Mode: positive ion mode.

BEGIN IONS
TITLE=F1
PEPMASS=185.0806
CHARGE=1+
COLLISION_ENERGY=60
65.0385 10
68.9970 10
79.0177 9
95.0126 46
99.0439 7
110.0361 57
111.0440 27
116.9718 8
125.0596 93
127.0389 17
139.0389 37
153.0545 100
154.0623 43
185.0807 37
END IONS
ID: Composition C9H13O4+; not identified further. Class: Phenols. RT 4.0 min.
Peak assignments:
65.0385 C5H5+ (loss of C4H8O4)
68.9970 C3HO2+ (loss of C6H12O2)
79.0177 C5H3O+ (loss of C4H10O3)
95.0126 C5H3O2+ (loss of C4H10O2)
99.0439 C5H7O2+ (loss of C4H6O2)
110.0361 C6H6O2+•
111.0440 C6H7O2+ (loss of C3H6O2)
125.0596 C7H9O2+ (loss of C2H4O2)
127.0389 C6H7O3+ (loss of C3H6O)
139.0389 C7H7O3+ (loss of C2H6O)
153.0545 C8H9O3+ (loss of CH4O)
154.0623 C8H10O3+•
185.0807 precursor

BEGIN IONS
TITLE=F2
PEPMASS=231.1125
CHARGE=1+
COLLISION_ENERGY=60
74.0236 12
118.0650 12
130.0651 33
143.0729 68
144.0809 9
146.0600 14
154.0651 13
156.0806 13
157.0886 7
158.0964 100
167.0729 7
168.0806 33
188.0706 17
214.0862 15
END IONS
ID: Level 2: Tetrahydroharman-3-carboxylic acid | C13H14N2O2 | [M+H]+ | O=C(O)C1Cc2c([nH]c3ccccc23)C(C)N1. RT 4.1 min.
Peak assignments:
74.0236 C2H4NO2+ (loss of C11H11N)
118.0650 C8H8N+ (loss of C5H7NO2)
130.0651 C9H8N+ indolylmethyl (quinolinium)
143.0729 C10H9N+•
144.0809 C10H10N+ (loss of C3H5NO2)
146.0600 C9H8NO+ (loss of C4H7NO)
154.0651 C11H8N+ (loss of C2H7NO2)
156.0806 C11H10N+ (loss of C2H5NO2)
158.0964 C11H12N+ (loss of C2H3NO2)
168.0806 C12H10N+ (loss of CH5NO2)
188.0706 C11H10NO2+ (loss of C2H5N)
214.0862 C13H12NO2+ (loss of NH3)

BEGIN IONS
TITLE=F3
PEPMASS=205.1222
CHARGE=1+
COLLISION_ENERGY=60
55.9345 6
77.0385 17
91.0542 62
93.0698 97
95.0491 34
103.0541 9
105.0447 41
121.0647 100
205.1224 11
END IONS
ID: Composition C13H17O2+; not identified further. RT 3.8 min.
Peak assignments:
77.0385 C6H5+ (loss of C7H12O2)
91.0542 C7H7+ (loss of C6H10O2)
93.0698 C7H9+ (loss of C6H8O2)
95.0491 C6H7O+ (loss of C7H10O)
103.0541 C8H7+ (loss of C5H10O2)
121.0647 C8H9O+ (loss of C5H8O)
205.1224 precursor

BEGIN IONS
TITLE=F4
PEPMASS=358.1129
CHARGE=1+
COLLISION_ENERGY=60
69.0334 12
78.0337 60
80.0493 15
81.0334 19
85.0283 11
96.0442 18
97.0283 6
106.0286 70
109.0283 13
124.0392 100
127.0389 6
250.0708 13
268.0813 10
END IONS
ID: Composition C15H20NO9+; not identified further. RT 4.1 min.
Peak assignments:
69.0334 C4H5O+
78.0337 C5H4N+
80.0493 C5H6N+
81.0334 C5H5O+
85.0283 C4H5O2+
96.0442 C5H6NO+
97.0283 C5H5O2+
106.0286 C6H4NO+
109.0283 C6H5O2+
124.0392 C6H6NO2+
127.0389 C6H7O3+
250.0708 C12H12NO5+ (loss of C3H8O4)
268.0813 C12H14NO6+ (loss of C3H6O3)

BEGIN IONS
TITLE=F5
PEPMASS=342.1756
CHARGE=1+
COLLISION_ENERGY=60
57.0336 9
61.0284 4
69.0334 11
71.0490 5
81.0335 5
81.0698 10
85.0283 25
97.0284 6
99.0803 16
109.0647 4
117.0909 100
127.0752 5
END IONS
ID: Likely formula C13H24O9 ([M+NH4]+, ion C13H28NO9+). Class: Fatty Acyls. RT 3.8 min.
Peak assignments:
57.0336 C3H5O+
61.0284 C2H5O2+
69.0334 C4H5O+
71.0490 C4H7O+
81.0335 C5H5O+
81.0698 C6H9+
85.0283 C4H5O2+
97.0284 C5H5O2+
99.0803 C6H11O+
109.0647 C7H9O+
117.0909 C6H13O2+
127.0752 C7H11O2+

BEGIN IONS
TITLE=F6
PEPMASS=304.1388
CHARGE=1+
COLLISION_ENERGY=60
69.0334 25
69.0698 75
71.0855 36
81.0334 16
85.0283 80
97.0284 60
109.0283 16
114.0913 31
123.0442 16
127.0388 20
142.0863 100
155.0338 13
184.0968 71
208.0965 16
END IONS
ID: Composition C13H22NO7+; not identified further. RT 3.8 min.
Peak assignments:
69.0334 C4H5O+
69.0698 C5H9+
71.0855 C5H11+
81.0334 C5H5O+
85.0283 C4H5O2+
97.0284 C5H5O2+
109.0283 C6H5O2+ (loss of C7H17NO5)
114.0913 C6H12NO+ (loss of C7H10O6)
123.0442 C7H7O2+ (loss of C6H15NO5)
127.0388 C6H7O3+ (loss of C7H15NO4)
142.0863 C7H12NO2+ (loss of C6H10O5)
155.0338 C7H7O4+ (loss of C6H15NO3)
184.0968 C9H14NO3+ (loss of C4H8O4)
208.0965 C11H14NO3+ (loss of C2H8O4)

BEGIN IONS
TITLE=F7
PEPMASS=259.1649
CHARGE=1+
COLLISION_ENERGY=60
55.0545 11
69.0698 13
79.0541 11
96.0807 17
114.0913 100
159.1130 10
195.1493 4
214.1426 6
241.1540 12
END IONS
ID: Likely formula C12H22N2O4 ([M+H]+, ion C12H23N2O4+). RT 4.0 min.
Peak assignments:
55.0545 C4H7+
69.0698 C5H9+ (loss of C7H14N2O4)
79.0541 C6H7+ (loss of C6H16N2O4)
96.0807 C6H10N+ (loss of C6H13NO4)
114.0913 C6H12NO+ (loss of C6H11NO3)
159.1130 C7H15N2O2+ (loss of C5H8O2)
195.1493 C11H19N2O+ (loss of CH2O2 + H2O)
214.1426 C11H20NO3+ (loss of CH3NO)
241.1540 C12H21N2O3+ (loss of H2O)

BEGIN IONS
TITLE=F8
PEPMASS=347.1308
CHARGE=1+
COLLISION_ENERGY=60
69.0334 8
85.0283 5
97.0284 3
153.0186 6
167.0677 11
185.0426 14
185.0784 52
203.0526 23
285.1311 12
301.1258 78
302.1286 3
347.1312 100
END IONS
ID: Likely formula C13H24O9 ([M+Na]+, ion C13H24NaO9+). RT 3.7 min.
Structure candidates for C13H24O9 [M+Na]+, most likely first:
0.11 O=C(O)C(O)CCCCCOC1OC(CO)C(O)C(O)C1O (in silico)
0.89 not listed
Peak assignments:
69.0334 C4H5O+
85.0283 C4H5O2+
97.0284 C5H5O2+
153.0186 C7H5O4+ (loss of C6H19NaO5)
167.0677 C7H12NaO3+ (loss of C6H12O6)
185.0426 C6H10NaO5+ (loss of C7H14O4)
185.0784 C7H14NaO4+ (loss of C6H10O5)
203.0526 C6H12NaO6+ (loss of C7H12O3)
285.1311 C12H22NaO6+ (loss of CH2O3)
301.1258 C12H22NaO7+ (loss of CH2O2)
347.1312 precursor

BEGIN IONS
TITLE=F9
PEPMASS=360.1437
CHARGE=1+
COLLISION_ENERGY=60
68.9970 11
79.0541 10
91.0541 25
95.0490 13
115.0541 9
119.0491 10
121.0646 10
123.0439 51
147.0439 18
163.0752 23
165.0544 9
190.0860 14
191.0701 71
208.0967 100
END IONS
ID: Composition C19H22NO6+; not identified further. RT 4.0 min.
Peak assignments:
68.9970 C3HO2+
79.0541 C6H7+
91.0541 C7H7+
95.0490 C6H7O+
115.0541 C9H7+
119.0491 C8H7O+
121.0646 C8H9O+
123.0439 C7H7O2+
147.0439 C9H7O2+
163.0752 C10H11O2+ (loss of C9H11NO4)
165.0544 C9H9O3+ (loss of C10H13NO3)
190.0860 C11H12NO2+ (loss of C8H10O4)
191.0701 C11H11O3+ (loss of C8H11NO3)
208.0967 C11H14NO3+ (loss of C8H8O3)

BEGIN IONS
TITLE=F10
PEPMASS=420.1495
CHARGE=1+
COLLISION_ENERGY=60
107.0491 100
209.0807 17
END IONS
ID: Likely formula C17H22O11 ([M+NH4]+, ion C17H26NO11+). Class: Organooxygen compounds. RT 3.8 min.
Peak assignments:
107.0491 C7H7O+
209.0807 C11H13O4+

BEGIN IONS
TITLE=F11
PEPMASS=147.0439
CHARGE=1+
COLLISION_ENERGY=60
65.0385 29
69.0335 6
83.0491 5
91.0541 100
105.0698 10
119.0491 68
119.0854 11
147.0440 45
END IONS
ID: Composition C9H7O2+; not identified further. RT 3.9 min.
Peak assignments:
65.0385 C5H5+ (loss of C4H2O2)
91.0541 C7H7+ (loss of C2O2)
119.0491 C8H7O+ (loss of CO)
147.0440 precursor

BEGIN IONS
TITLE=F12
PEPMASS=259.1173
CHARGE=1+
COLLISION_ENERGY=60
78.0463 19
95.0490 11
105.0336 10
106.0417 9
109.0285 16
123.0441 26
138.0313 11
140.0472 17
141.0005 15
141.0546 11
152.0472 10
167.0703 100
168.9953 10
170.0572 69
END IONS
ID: Likely formula C12H18O6 ([M+H]+, ion C12H19O6+). RT 4.1 min.
Structure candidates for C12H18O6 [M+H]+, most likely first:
0.28 3-[4-(hydroxymethyl)-2,6-dimethoxyphenoxy]propane-1,2-diol, COc1cc(CO)cc(OC)c1OCC(O)CO
0.04 [4-methoxy-3,5-bis(methoxymethoxy)phenyl]methanol, COCOc1cc(CO)cc(OCOC)c1OC
0.03 COc1cc(CO)cc(OC)c1OC(CO)CO (in silico)
0.65 not listed
Peak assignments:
78.0463 C6H6+•
95.0490 C6H7O+ (loss of C6H12O5)
105.0336 C7H5O+ (loss of C5H14O5)
109.0285 C6H5O2+ (loss of C6H14O4)
123.0441 C7H7O2+ (loss of C5H12O4)
138.0313 C7H6O3+•
140.0472 C7H8O3+•
141.0546 C7H9O3+ (loss of C5H10O3)
167.0703 C9H11O3+ (loss of C3H8O3)
170.0572 C8H10O4+•

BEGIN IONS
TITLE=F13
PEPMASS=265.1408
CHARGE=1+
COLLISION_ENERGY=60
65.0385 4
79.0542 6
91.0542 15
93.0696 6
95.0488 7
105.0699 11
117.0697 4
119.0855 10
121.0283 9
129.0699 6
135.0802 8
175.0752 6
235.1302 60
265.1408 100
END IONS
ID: Likely formula C13H22O4 ([M+Na]+, ion C13H22NaO4+). Another ion of the same compound would help confirm this. RT 4.0 min.
Peak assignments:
65.0385 C5H5+
79.0542 C6H7+ (loss of C7H15NaO4)
91.0542 C7H7+ (loss of C6H15NaO4)
93.0696 C7H9+ (loss of C6H13NaO4)
95.0488 C6H7O+ (loss of C7H15NaO3)
105.0699 C8H9+ (loss of C5H13NaO4)
117.0697 C9H9+ (loss of C4H13NaO4)
119.0855 C9H11+ (loss of C4H11NaO4)
121.0283 C7H5O2+ (loss of C6H17NaO2)
129.0699 C10H9+ (loss of C3H13NaO4)
135.0802 C9H11O+ (loss of C4H11NaO3)
235.1302 C12H20NaO3+ (loss of CH2O)
265.1408 precursor

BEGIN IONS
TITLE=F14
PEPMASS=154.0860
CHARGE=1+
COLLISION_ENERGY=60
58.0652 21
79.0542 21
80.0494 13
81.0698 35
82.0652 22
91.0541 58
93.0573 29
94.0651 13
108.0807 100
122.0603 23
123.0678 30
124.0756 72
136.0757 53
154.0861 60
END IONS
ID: Likely formula C8H11NO2 ([M+H]+, ion C8H12NO2+). RT 3.8 min.
Peak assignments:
58.0652 C3H8N+ (loss of C5H4O2)
79.0542 C6H7+ (loss of C2H5NO2)
80.0494 C5H6N+ (loss of C3H6O2)
81.0698 C6H9+ (loss of C2H3NO2)
82.0652 C5H8N+ (loss of C3H4O2)
91.0541 C7H7+ (loss of CH5NO2)
93.0573 C6H7N+•
94.0651 C6H8N+ (loss of C2H4O2)
108.0807 C7H10N+ (loss of CH2O2)
122.0603 C7H8NO+ (loss of CH4O)
123.0678 C7H9NO+•
124.0756 C7H10NO+ (loss of CH2O)
136.0757 C8H10NO+ (loss of H2O)
154.0861 precursor

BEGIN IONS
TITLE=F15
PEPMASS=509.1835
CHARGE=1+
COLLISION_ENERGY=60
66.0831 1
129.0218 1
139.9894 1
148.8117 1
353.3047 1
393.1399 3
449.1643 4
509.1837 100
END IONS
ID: Unassigned. RT 3.9 min.

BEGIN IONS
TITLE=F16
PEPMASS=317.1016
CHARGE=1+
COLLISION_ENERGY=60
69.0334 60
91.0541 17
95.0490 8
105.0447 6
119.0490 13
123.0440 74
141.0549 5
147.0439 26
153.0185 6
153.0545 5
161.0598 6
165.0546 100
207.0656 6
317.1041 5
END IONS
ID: Level 3: related to the [M+H]+ ion of epicatechin, Oc1cc(O)c2c(c1)OC(c1ccc(O)c(O)c1)C(O)C2, with +C2H2 (+26.0157 Da). (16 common, 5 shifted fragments) Ion C17H17O6+, neutral C17H16O6. The formula is firmer than the structure. RT 3.9 min.
Peak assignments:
69.0334 C4H5O+
91.0541 C7H7+
95.0490 C6H7O+
119.0490 C8H7O+ (loss of C9H10O5)
123.0440 C7H7O2+ (loss of C10H10O4)
147.0439 C9H7O2+ (loss of C8H10O4)
153.0545 C8H9O3+ (loss of C9H8O3)
161.0598 C10H9O2+ (loss of C7H8O4)
165.0546 C9H9O3+ (loss of C8H8O3)
317.1041 precursor

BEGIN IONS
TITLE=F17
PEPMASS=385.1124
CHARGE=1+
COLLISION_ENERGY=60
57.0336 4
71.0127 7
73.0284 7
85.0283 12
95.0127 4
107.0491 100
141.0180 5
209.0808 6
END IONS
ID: Composition C17H21O10+; not identified further. Class: Organooxygen compounds. RT 3.8 min.
Peak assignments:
57.0336 C3H5O+
71.0127 C3H3O2+
73.0284 C3H5O2+
85.0283 C4H5O2+
95.0127 C5H3O2+
107.0491 C7H7O+
141.0180 C6H5O4+
209.0808 C11H13O4+ (loss of C6H8O6)

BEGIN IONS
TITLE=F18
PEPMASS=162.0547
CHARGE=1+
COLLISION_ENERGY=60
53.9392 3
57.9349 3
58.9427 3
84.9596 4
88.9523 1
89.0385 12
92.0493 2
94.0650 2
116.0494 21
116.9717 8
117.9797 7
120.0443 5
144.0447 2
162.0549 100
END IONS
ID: Composition C9H8NO2+; not identified further. Possibly formed in the source. RT 3.8 min.
Peak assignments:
89.0385 C7H5+ (loss of C2H3NO2)
92.0493 C6H6N+ (loss of C3H2O2)
116.0494 C8H6N+ (loss of CH2O2)
120.0443 C7H6NO+ (loss of C2H2O)
144.0447 C9H6NO+ (loss of H2O)
162.0549 precursor

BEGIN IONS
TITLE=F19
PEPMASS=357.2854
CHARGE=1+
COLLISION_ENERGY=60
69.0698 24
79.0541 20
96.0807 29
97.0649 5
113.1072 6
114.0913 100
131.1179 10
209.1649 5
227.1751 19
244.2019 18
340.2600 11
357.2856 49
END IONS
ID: Likely formula C18H36N4O3 ([M+H]+, ion C18H37N4O3+). RT 3.7 min.
Structure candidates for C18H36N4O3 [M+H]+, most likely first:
0.21 NCCCCCC(=O)NCCCCCC(=O)NCCCCCC(N)=O (in silico)
0.79 not listed
Peak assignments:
69.0698 C5H9+
79.0541 C6H7+
96.0807 C6H10N+
97.0649 C6H9O+
113.1072 C6H13N2+
114.0913 C6H12NO+
131.1179 C6H15N2O+
209.1649 C12H21N2O+ (loss of C6H16N2O2)
227.1751 C12H23N2O2+ (loss of C6H14N2O)
244.2019 C12H26N3O2+ (loss of C6H11NO)
340.2600 C18H34N3O3+ (loss of NH3)
357.2856 precursor

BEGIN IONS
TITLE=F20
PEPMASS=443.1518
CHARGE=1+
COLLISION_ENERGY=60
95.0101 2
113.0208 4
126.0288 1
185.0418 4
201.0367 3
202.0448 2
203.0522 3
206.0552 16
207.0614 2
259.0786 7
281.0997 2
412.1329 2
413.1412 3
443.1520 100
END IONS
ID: Likely formula C18H28O11 ([M+Na]+, ion C18H28NaO11+). RT 3.8 min.
Peak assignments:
95.0101 C3H4NaO2+
113.0208 C3H6NaO3+
185.0418 C6H10NaO5+
201.0367 C6H10NaO6+
203.0522 C6H12NaO6+
206.0552 C9H11NaO4+•
259.0786 C9H16NaO7+ (loss of C9H12O4)
281.0997 C12H18NaO6+ (loss of C6H10O5)
413.1412 C17H26NaO10+ (loss of CH2O)
443.1520 precursor

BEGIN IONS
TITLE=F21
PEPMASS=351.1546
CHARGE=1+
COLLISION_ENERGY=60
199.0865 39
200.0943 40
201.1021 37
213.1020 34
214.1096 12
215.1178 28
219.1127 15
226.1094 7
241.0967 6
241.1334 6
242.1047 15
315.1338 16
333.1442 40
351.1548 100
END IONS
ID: Likely formula C17H22N2O6 ([M+H]+, ion C17H23N2O6+). RT 4.1 min.
Peak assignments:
199.0865 C12H11N2O+ (loss of C5H12O5)
200.0943 C12H12N2O+•
201.1021 C12H13N2O+ (loss of C5H10O5)
213.1020 C13H13N2O+ (loss of C4H10O5)
214.1096 C13H14N2O+•
215.1178 C13H15N2O+ (loss of C4H8O5)
219.1127 C12H15N2O2+ (loss of C5H8O4)
226.1094 C14H14N2O+•
241.0967 C14H13N2O2+ (loss of C3H10O4)
241.1334 C15H17N2O+ (loss of C2H6O5)
242.1047 C14H14N2O2+•
315.1338 C17H19N2O4+ (loss of 2 H2O)
333.1442 C17H21N2O5+ (loss of H2O)
351.1548 precursor

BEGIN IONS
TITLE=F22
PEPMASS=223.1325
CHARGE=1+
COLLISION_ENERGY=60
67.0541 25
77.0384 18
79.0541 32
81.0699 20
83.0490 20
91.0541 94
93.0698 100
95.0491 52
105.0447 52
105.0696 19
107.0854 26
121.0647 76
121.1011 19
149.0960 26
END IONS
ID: Composition C13H19O3+; not identified further. RT 3.9 min.
Peak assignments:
67.0541 C5H7+ (loss of C8H12O3)
77.0384 C6H5+ (loss of C7H14O3)
79.0541 C6H7+ (loss of C7H12O3)
81.0699 C6H9+ (loss of C7H10O3)
83.0490 C5H7O+ (loss of C8H12O2)
91.0541 C7H7+ (loss of C6H12O3)
93.0698 C7H9+ (loss of C6H10O3)
95.0491 C6H7O+ (loss of C7H12O2)
105.0696 C8H9+ (loss of C5H10O3)
107.0854 C8H11+ (loss of C5H8O3)
121.0647 C8H9O+ (loss of C5H10O2)
121.1011 C9H13+ (loss of C4H6O3)
149.0960 C10H13O+ (loss of C3H6O2)

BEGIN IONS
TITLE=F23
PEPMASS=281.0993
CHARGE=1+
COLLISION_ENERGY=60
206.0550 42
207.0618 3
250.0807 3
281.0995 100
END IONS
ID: Likely formula C12H18O6 ([M+Na]+, ion C12H18NaO6+). RT 4.0 min.
Structure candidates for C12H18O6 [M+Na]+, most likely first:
0.12 3-[4-(hydroxymethyl)-2,6-dimethoxyphenoxy]propane-1,2-diol, COc1cc(CO)cc(OC)c1OCC(O)CO
0.04 3-(3,4,5-trimethoxyphenoxy)propane-1,2-diol, COc1cc(OCC(O)CO)cc(OC)c1OC
0.84 not listed
Peak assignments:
206.0550 C9H11NaO4+•
207.0618 C9H12NaO4+ (loss of C3H6O2)
281.0995 precursor

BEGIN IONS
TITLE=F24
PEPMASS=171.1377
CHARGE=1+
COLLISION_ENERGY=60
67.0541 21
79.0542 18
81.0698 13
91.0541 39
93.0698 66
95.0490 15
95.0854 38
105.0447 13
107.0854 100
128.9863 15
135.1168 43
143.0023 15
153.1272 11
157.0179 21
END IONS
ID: Likely formula C10H18O2 ([M+H]+, ion C10H19O2+). RT 3.9 min.
Structure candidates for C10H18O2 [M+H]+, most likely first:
0.05 Sobrerol, CC1=CCC(C(C)(C)O)CC1O
0.05 2-exo-hydroxy-1,8-cineole, CC1(C)OC2(C)CCC1CC2O
0.90 not listed
Peak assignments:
67.0541 C5H7+ (loss of C5H12O2)
79.0542 C6H7+ (loss of C4H12O2)
81.0698 C6H9+ (loss of C4H10O2)
91.0541 C7H7+ (loss of C3H12O2)
93.0698 C7H9+ (loss of C3H10O2)
95.0854 C7H11+ (loss of C3H8O2)
107.0854 C8H11+ (loss of C2H8O2)
135.1168 C10H15+ (loss of 2 H2O)
153.1272 C10H17O+ (loss of H2O)

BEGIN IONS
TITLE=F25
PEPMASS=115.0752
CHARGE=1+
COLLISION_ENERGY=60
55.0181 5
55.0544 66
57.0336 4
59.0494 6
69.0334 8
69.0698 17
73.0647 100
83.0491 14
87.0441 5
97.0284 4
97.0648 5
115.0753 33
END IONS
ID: Composition C6H11O2+; not identified further. RT 3.8 min.
Peak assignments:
55.0181 C3H3O+ (loss of C3H8O)
55.0544 C4H7+ (loss of C2H4O2)
57.0336 C3H5O+ (loss of C3H6O)
59.0494 C3H7O+ (loss of C3H4O)
69.0334 C4H5O+ (loss of C2H6O)
69.0698 C5H9+ (loss of CH2O2)
73.0647 C4H9O+ (loss of C2H2O)
83.0491 C5H7O+ (loss of CH4O)
87.0441 C4H7O2+ (loss of C2H4)
97.0648 C6H9O+ (loss of H2O)
115.0753 precursor

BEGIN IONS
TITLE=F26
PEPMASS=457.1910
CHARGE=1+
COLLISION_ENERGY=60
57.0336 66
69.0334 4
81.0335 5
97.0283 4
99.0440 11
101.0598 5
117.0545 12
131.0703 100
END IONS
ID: Likely formula C18H32O13 ([M+H]+, ion C18H33O13+). RT 3.8 min.
Peak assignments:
57.0336 C3H5O+
69.0334 C4H5O+
81.0335 C5H5O+
97.0283 C5H5O2+
99.0440 C5H7O2+
101.0598 C5H9O2+
117.0545 C5H9O3+
131.0703 C6H11O3+

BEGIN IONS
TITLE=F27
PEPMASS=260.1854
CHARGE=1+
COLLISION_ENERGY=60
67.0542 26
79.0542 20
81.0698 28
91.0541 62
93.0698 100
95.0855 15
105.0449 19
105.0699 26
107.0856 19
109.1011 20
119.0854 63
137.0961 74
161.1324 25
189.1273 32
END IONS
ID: Composition C13H26NO4+; not identified further. RT 4.0 min.
Peak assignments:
67.0542 C5H7+ (loss of C8H19NO4)
79.0542 C6H7+ (loss of C7H19NO4)
81.0698 C6H9+ (loss of C7H17NO4)
91.0541 C7H7+ (loss of C6H19NO4)
93.0698 C7H9+ (loss of C6H17NO4)
95.0855 C7H11+ (loss of C6H15NO4)
105.0699 C8H9+ (loss of C5H17NO4)
107.0856 C8H11+ (loss of C5H15NO4)
109.1011 C8H13+ (loss of C5H13NO4)
119.0854 C9H11+ (loss of C4H15NO4)
137.0961 C9H13O+ (loss of C4H13NO3)
161.1324 C12H17+ (loss of CH9NO4)
189.1273 C13H17O+ (loss of H9NO3)

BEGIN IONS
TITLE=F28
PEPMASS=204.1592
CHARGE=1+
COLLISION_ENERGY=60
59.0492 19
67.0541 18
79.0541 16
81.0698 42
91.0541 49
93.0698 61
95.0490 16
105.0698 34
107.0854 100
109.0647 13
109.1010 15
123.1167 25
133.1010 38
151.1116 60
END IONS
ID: Likely formula C10H18O3 ([M+NH4]+, ion C10H22NO3+). Class: Prenol lipids. RT 4.1 min.
Peak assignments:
59.0492 C3H7O+ (loss of C7H15NO2)
67.0541 C5H7+ (loss of C5H15NO3)
79.0541 C6H7+ (loss of C4H15NO3)
81.0698 C6H9+ (loss of C4H13NO3)
91.0541 C7H7+ (loss of C3H15NO3)
93.0698 C7H9+ (loss of C3H13NO3)
95.0490 C6H7O+ (loss of C4H15NO2)
105.0698 C8H9+ (loss of C2H13NO3)
107.0854 C8H11+ (loss of C2H11NO3)
109.0647 C7H9O+ (loss of C3H13NO2)
109.1010 C8H13+ (loss of C2H9NO3)
123.1167 C9H15+ (loss of CH7NO3)
133.1010 C10H13+ (loss of H9NO3)
151.1116 C10H15O+ (loss of 2 H2O + NH3)

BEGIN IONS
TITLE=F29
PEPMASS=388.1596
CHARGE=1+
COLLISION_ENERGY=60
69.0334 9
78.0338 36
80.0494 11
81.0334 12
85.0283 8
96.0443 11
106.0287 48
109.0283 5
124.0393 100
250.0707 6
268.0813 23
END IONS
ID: Composition C17H26NO9+; not identified further. RT 4.0 min.
Peak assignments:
69.0334 C4H5O+
78.0338 C5H4N+
80.0494 C5H6N+
81.0334 C5H5O+
85.0283 C4H5O2+
96.0443 C5H6NO+
106.0287 C6H4NO+
109.0283 C6H5O2+
124.0393 C6H6NO2+
268.0813 C12H14NO6+ (loss of C5H12O3)

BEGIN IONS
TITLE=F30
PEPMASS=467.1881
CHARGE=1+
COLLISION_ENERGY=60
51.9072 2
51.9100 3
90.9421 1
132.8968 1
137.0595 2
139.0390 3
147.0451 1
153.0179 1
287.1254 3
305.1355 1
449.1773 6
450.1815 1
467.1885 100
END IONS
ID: Likely formula C21H32O10 ([M+Na]+, ion C21H32NaO10+). RT 4.0 min.
Peak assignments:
137.0595 C8H9O2+
139.0390 C7H7O3+
153.0179 C7H5O4+
287.1254 C15H20NaO4+ (loss of C6H12O6)
305.1355 C15H22NaO5+ (loss of C6H10O5)
449.1773 C21H30NaO9+ (loss of H2O)
467.1885 precursor

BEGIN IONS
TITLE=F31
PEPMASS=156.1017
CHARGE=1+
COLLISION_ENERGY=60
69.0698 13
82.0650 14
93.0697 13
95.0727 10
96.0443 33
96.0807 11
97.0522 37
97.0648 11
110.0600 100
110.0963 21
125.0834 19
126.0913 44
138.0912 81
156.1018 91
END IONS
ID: Likely formula C8H13NO2 ([M+H]+, ion C8H14NO2+). RT 4.1 min.
Peak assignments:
69.0698 C5H9+ (loss of C3H5NO2)
82.0650 C5H8N+ (loss of C3H6O2)
93.0697 C7H9+ (loss of CH5NO2)
96.0443 C5H6NO+ (loss of C3H8O)
96.0807 C6H10N+ (loss of C2H4O2)
97.0648 C6H9O+ (loss of C2H5NO)
110.0600 C6H8NO+ (loss of C2H6O)
110.0963 C7H12N+ (loss of CH2O2)
126.0913 C7H12NO+ (loss of CH2O)
138.0912 C8H12NO+ (loss of H2O)
156.1018 precursor

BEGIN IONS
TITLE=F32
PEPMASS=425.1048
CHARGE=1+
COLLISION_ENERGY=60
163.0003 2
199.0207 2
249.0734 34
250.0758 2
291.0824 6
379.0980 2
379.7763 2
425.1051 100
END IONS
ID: Likely formula C17H22O11 ([M+Na]+, ion C17H22NaO11+). RT 3.8 min.
Peak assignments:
163.0003 C6H4NaO4+
199.0207 C6H8NaO6+
249.0734 C11H14NaO5+ (loss of C6H8O6)
425.1051 precursor

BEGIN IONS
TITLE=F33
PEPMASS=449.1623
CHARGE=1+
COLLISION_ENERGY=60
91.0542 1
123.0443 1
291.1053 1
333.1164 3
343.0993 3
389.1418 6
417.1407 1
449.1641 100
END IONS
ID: Composition C17H30NaO12+; not identified further. RT 4.0 min.
Peak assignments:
91.0542 C7H7+
123.0443 C7H7O2+
291.1053 C10H20NaO8+ (loss of C7H10O4)
343.0993 C13H20NaO9+ (loss of C4H10O3)
389.1418 C15H26NaO10+ (loss of C2H4O2)
449.1641 precursor

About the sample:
Sample origin: Quercus ilex
Instrument: Thermo Q Exactive Orbitrap
Material: leaf
Treatment: control (watered, not inoculated)
Time: day 12
Method: positive mode
Sample: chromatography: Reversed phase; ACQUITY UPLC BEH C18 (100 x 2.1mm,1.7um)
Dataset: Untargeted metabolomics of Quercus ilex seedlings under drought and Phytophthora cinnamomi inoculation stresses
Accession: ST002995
